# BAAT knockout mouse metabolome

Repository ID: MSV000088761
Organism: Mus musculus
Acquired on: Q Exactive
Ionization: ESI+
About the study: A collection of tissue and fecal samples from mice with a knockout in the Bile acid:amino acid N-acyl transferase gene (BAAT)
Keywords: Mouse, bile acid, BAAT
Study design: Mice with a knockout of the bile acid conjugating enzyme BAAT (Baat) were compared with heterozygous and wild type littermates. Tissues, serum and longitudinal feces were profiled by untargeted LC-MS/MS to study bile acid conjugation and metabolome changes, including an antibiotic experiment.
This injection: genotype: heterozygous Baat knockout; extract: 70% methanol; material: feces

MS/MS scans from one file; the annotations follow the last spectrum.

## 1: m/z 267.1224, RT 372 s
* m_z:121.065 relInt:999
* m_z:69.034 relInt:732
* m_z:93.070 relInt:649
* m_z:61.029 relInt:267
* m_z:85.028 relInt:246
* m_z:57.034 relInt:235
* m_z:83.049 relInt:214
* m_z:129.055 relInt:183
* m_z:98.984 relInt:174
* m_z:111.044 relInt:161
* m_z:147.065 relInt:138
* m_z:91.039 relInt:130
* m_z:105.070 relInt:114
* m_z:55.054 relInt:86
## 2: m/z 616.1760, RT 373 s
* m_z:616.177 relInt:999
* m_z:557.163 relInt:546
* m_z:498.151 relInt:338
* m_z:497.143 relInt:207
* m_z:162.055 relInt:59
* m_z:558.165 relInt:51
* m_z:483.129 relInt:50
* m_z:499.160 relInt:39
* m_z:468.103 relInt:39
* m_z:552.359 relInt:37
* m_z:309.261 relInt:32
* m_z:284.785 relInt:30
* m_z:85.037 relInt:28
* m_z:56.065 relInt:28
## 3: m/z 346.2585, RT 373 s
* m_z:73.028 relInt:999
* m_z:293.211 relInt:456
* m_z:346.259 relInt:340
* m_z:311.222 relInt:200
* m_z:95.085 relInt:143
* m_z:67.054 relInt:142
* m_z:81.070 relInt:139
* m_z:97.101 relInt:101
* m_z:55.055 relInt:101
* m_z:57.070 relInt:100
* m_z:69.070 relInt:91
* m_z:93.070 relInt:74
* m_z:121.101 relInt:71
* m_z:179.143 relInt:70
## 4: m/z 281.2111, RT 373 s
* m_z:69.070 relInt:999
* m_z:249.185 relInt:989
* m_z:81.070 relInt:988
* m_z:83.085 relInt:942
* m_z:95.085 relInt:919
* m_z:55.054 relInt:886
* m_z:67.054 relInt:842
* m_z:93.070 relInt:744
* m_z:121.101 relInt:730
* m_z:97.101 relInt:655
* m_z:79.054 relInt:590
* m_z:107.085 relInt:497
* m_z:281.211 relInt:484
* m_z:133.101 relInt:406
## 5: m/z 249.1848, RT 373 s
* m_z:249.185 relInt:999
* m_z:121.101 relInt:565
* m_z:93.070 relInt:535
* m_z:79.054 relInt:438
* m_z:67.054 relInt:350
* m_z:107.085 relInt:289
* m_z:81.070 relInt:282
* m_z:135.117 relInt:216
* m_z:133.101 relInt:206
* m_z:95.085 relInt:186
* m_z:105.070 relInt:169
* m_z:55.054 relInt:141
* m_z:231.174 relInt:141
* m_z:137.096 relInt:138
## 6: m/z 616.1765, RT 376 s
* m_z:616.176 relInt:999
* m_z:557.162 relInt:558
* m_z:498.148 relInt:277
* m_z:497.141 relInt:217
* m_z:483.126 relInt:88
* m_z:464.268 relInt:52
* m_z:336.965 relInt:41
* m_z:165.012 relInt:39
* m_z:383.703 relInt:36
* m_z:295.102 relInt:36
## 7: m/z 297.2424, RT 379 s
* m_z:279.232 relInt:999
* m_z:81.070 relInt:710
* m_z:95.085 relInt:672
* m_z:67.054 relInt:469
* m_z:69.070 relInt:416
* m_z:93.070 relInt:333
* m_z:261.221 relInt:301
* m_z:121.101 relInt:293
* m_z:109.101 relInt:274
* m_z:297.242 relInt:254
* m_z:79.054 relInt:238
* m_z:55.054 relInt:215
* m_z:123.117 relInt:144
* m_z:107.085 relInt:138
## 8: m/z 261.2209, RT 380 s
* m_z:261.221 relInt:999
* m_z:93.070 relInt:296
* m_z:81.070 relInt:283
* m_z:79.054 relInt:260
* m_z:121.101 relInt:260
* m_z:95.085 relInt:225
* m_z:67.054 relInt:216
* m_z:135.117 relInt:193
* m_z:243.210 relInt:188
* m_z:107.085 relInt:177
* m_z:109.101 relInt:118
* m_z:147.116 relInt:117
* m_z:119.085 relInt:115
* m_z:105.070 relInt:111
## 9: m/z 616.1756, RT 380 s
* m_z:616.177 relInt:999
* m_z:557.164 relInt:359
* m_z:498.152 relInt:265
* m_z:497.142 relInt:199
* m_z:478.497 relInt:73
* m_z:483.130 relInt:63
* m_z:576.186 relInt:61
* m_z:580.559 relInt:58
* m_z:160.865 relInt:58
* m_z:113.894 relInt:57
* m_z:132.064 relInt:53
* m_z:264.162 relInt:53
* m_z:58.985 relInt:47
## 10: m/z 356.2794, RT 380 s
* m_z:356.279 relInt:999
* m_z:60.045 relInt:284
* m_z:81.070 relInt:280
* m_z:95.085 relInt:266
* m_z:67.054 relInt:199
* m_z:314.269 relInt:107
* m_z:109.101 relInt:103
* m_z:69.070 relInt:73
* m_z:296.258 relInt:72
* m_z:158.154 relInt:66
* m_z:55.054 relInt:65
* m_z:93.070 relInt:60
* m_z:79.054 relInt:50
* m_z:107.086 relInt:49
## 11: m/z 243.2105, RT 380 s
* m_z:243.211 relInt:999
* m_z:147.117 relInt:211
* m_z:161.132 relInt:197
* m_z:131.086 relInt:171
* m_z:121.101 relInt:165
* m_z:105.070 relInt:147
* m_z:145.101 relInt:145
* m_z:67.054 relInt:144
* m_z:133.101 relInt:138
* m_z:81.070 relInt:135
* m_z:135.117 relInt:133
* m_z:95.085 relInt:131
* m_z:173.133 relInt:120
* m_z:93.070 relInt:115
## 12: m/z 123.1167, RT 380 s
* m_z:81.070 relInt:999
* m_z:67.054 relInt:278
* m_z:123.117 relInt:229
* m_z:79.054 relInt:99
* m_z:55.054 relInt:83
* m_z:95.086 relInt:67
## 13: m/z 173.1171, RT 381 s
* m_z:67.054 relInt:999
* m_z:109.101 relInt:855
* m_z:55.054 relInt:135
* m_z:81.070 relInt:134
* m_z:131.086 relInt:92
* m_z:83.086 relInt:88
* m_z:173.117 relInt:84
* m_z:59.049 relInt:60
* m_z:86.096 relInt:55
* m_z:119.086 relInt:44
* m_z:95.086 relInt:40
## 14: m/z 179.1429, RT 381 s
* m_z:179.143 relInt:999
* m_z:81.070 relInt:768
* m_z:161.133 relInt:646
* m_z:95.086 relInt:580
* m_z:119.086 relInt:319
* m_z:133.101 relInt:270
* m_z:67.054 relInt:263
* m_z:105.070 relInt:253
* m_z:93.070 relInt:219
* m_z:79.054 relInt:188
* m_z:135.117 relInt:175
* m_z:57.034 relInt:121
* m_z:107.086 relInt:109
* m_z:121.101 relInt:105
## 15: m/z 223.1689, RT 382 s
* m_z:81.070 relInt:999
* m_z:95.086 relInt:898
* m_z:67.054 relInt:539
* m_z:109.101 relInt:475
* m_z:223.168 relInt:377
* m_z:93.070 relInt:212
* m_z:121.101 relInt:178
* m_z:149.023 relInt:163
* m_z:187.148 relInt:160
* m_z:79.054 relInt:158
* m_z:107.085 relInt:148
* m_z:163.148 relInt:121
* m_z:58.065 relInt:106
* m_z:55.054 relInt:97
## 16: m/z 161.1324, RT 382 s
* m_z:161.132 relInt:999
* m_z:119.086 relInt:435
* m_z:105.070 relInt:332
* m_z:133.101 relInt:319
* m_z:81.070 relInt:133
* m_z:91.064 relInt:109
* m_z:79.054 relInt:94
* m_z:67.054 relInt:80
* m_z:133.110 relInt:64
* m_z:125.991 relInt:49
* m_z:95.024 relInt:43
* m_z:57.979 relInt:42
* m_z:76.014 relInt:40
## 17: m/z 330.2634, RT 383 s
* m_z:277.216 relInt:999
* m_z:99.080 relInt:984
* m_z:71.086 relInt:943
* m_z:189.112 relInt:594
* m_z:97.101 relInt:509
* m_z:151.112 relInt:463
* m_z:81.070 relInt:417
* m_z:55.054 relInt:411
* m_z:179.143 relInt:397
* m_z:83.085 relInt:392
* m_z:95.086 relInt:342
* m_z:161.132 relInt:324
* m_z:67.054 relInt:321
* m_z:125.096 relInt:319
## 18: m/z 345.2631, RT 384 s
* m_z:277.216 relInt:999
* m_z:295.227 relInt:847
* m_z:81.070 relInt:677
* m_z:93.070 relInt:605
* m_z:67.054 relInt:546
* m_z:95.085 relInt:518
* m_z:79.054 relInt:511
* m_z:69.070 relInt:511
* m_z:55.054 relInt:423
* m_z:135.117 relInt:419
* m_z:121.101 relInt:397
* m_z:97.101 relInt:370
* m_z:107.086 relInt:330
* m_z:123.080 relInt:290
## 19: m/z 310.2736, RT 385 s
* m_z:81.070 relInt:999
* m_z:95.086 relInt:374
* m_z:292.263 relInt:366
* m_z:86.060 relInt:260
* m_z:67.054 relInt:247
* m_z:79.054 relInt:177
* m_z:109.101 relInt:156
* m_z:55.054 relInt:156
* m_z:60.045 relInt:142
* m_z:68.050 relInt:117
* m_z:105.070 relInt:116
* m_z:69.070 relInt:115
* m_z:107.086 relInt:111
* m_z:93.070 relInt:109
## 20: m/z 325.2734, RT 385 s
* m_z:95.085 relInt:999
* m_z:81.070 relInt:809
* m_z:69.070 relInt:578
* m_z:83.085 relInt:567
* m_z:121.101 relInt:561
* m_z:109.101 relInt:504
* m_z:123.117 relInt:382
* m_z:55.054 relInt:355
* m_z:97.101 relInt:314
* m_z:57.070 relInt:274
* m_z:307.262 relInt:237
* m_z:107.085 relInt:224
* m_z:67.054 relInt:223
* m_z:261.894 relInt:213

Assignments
1 (267.1224): Composition C14H19O5+; not identified further.
Possible structures for C14H20O6 [M+H-H2O]+ (probability): Cc1ccc(C2OC(CO)C(O)C(C(O)CO)O2)cc1, p=0.06; Cc1ccc(C2OCC(O)C(C(O)C(O)CO)O2)cc1, p=0.06; other, p=0.88
Assigned peaks: m/z 55.054 C4H7+; m/z 57.034 C3H5O+; m/z 61.029 C2H5O2+; m/z 69.034 C4H5O+; m/z 83.049 C5H7O+; m/z 85.028 C4H5O2+; m/z 91.039 C3H7O3+; m/z 93.070 C7H9+; m/z 105.070 C8H9+; m/z 111.044 C6H7O2+; m/z 121.065 C8H9O+; m/z 129.055 C6H9O3+; m/z 147.065 C6H11O4+
2 (616.1760): Unassigned.
3 (346.2585): Composition C18H36NO5+; not identified further.
Assigned peaks: m/z 55.055 C4H7+; m/z 57.070 C4H9+; m/z 67.054 C5H7+; m/z 69.070 C5H9+; m/z 73.028 C3H5O2+; m/z 81.070 C6H9+; m/z 93.070 C7H9+; m/z 95.085 C7H11+; m/z 97.101 C7H13+; m/z 121.101 C9H13+; m/z 179.143 C12H19O+; m/z 293.211 C18H29O3+; m/z 311.222 C18H31O4+; m/z 346.259 precursor
4 (281.2111): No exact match. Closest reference: FA 18:3;O ([M+H]+ 295.2268), shifted by -14.0157 (-CH2). That gives C17H28O3 ([M+H]+). The formula is firmer than the structure.
Assigned peaks: m/z 55.054 C4H7+; m/z 67.054 C5H7+; m/z 69.070 C5H9+; m/z 79.054 C6H7+; m/z 81.070 C6H9+; m/z 83.085 C6H11+; m/z 93.070 C7H9+; m/z 95.085 C7H11+; m/z 97.101 C7H13+; m/z 107.085 C8H11+; m/z 121.101 C9H13+; m/z 133.101 C10H13+; m/z 281.211 precursor
5 (249.1848): Composition C16H25O2+; not identified further.
Assigned peaks: m/z 55.054 C4H7+; m/z 67.054 C5H7+; m/z 79.054 C6H7+; m/z 81.070 C6H9+; m/z 93.070 C7H9+; m/z 95.085 C7H11+; m/z 105.070 C8H9+; m/z 107.085 C8H11+; m/z 121.101 C9H13+; m/z 133.101 C10H13+; m/z 135.117 C10H15+; m/z 137.096 C9H13O+; m/z 231.174 C16H23O+; m/z 249.185 precursor
6 (616.1765): No confident match or formula.
7 (297.2424): Composition C18H33O3+; not identified further.
Assigned peaks: m/z 55.054 C4H7+; m/z 67.054 C5H7+; m/z 69.070 C5H9+; m/z 79.054 C6H7+; m/z 81.070 C6H9+; m/z 93.070 C7H9+; m/z 95.085 C7H11+; m/z 107.085 C8H11+; m/z 109.101 C8H13+; m/z 121.101 C9H13+; m/z 123.117 C9H15+; m/z 261.221 C18H29O+; m/z 279.232 C18H31O2+; m/z 297.242 precursor
8 (261.2209): Composition C18H29O+; not identified further.
Assigned peaks: m/z 67.054 C5H7+; m/z 79.054 C6H7+; m/z 81.070 C6H9+; m/z 93.070 C7H9+; m/z 95.085 C7H11+; m/z 105.070 C8H9+; m/z 107.085 C8H11+; m/z 109.101 C8H13+; m/z 119.085 C9H11+; m/z 121.101 C9H13+; m/z 135.117 C10H15+; m/z 147.116 C11H15+; m/z 243.210 C18H27+; m/z 261.221 precursor
9 (616.1756): Unknown.
10 (356.2794): Composition C20H38NO4+; not identified further.
Assigned peaks: m/z 55.054 C4H7+; m/z 60.045 C2H6NO+; m/z 67.054 C5H7+; m/z 69.070 C5H9+; m/z 79.054 C6H7+; m/z 81.070 C6H9+; m/z 93.070 C7H9+; m/z 95.085 C7H11+; m/z 107.086 C8H11+; m/z 109.101 C8H13+; m/z 158.154 C9H20NO+; m/z 296.258 C18H34NO2+; m/z 314.269 C18H36NO3+; m/z 356.279 precursor
11 (243.2105): Formula only (level 4): ion C18H27+; adduct uncertain. May be an in-source fragment of 8.
Assigned peaks: m/z 67.054 C5H7+; m/z 81.070 C6H9+; m/z 93.070 C7H9+; m/z 95.085 C7H11+; m/z 105.070 C8H9+; m/z 121.101 C9H13+; m/z 131.086 C10H11+; m/z 133.101 C10H13+; m/z 135.117 C10H15+; m/z 145.101 C11H13+; m/z 147.117 C11H15+; m/z 161.132 C12H17+; m/z 173.133 C13H17+; m/z 243.211 precursor
12 (123.1167): Composition C9H15+; not identified further.
Assigned peaks: m/z 55.054 C4H7+; m/z 67.054 C5H7+; m/z 79.054 C6H7+; m/z 81.070 C6H9+; m/z 95.086 C7H11+; m/z 123.117 precursor
13 (173.1171): Composition C9H17O3+; not identified further.
Assigned peaks: m/z 55.054 C4H7+; m/z 59.049 C3H7O+; m/z 67.054 C5H7+; m/z 81.070 C6H9+; m/z 83.086 C6H11+; m/z 95.086 C7H11+; m/z 109.101 C8H13+; m/z 119.086 C9H11+; m/z 173.117 precursor
14 (179.1429): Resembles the [M+H-2H2O]+ spectrum of 12-Hydroxy lauric acid (O=C(O)CCCCCCCCCCCO, m/z 181.1587); the precursor differs by -H2. Ion formula C12H19O+. Treat the relationship as a lead only. Co-elutes with 17, which gives this ion as a fragment: possibly formed in the source.
Assigned peaks: m/z 57.034 C3H5O+; m/z 67.054 C5H7+; m/z 79.054 C6H7+; m/z 81.070 C6H9+; m/z 93.070 C7H9+; m/z 95.086 C7H11+; m/z 105.070 C8H9+; m/z 107.086 C8H11+; m/z 119.086 C9H11+; m/z 121.101 C9H13+; m/z 133.101 C10H13+; m/z 135.117 C10H15+; m/z 161.133 C12H17+; m/z 179.143 precursor
15 (223.1689): Composition C14H23O2+; not identified further.
Assigned peaks: m/z 55.054 C4H7+; m/z 67.054 C5H7+; m/z 79.054 C6H7+; m/z 81.070 C6H9+; m/z 93.070 C7H9+; m/z 95.086 C7H11+; m/z 107.085 C8H11+; m/z 109.101 C8H13+; m/z 121.101 C9H13+; m/z 163.148 C12H19+; m/z 187.148 C14H19+; m/z 223.168 precursor
16 (161.1324): Composition C12H17+; not identified further.
Assigned peaks: m/z 67.054 C5H7+; m/z 79.054 C6H7+; m/z 81.070 C6H9+; m/z 105.070 C8H9+; m/z 119.086 C9H11+; m/z 133.101 C10H13+; m/z 161.132 precursor
17 (330.2634): Ion C18H36NO4+, likely [M+NH4]+ of C18H32O4; structure open.
Assigned peaks: m/z 55.054 C4H7+; m/z 67.054 C5H7+; m/z 71.086 C5H11+; m/z 81.070 C6H9+; m/z 83.085 C6H11+; m/z 95.086 C7H11+; m/z 97.101 C7H13+; m/z 99.080 C6H11O+; m/z 125.096 C8H13O+; m/z 151.112 C10H15O+; m/z 161.132 C12H17+; m/z 179.143 C12H19O+; m/z 189.112 C9H17O4+; m/z 277.216 C18H29O2+
18 (345.2631): Ion C19H37O5+, likely [M+H]+ of C19H36O5; structure open. Likely class: Fatty Acyls.
Assigned peaks: m/z 55.054 C4H7+; m/z 67.054 C5H7+; m/z 69.070 C5H9+; m/z 79.054 C6H7+; m/z 81.070 C6H9+; m/z 93.070 C7H9+; m/z 95.085 C7H11+; m/z 97.101 C7H13+; m/z 107.086 C8H11+; m/z 121.101 C9H13+; m/z 123.080 C8H11O+; m/z 135.117 C10H15+; m/z 277.216 C18H29O2+; m/z 295.227 C18H31O3+
19 (310.2736): Composition C19H36NO2+; not identified further.
Assigned peaks: m/z 55.054 C4H7+; m/z 60.045 C2H6NO+; m/z 67.054 C5H7+; m/z 68.050 C4H6N+; m/z 69.070 C5H9+; m/z 79.054 C6H7+; m/z 81.070 C6H9+; m/z 86.060 C4H8NO+; m/z 93.070 C7H9+; m/z 95.086 C7H11+; m/z 105.070 C8H9+; m/z 107.086 C8H11+; m/z 109.101 C8H13+; m/z 292.263 C19H34NO+
20 (325.2734): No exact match. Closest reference: FA 16:1 ([M+H-H2O]+ 237.2213), shifted by +88.0524 (+C4H8O2). That gives C20H37O3+. The formula is firmer than the structure.
Assigned peaks: m/z 55.054 C4H7+; m/z 57.070 C4H9+; m/z 67.054 C5H7+; m/z 69.070 C5H9+; m/z 81.070 C6H9+; m/z 83.085 C6H11+; m/z 95.085 C7H11+; m/z 97.101 C7H13+; m/z 107.085 C8H11+; m/z 109.101 C8H13+; m/z 121.101 C9H13+; m/z 123.117 C9H15+; m/z 307.262 C20H35O2+
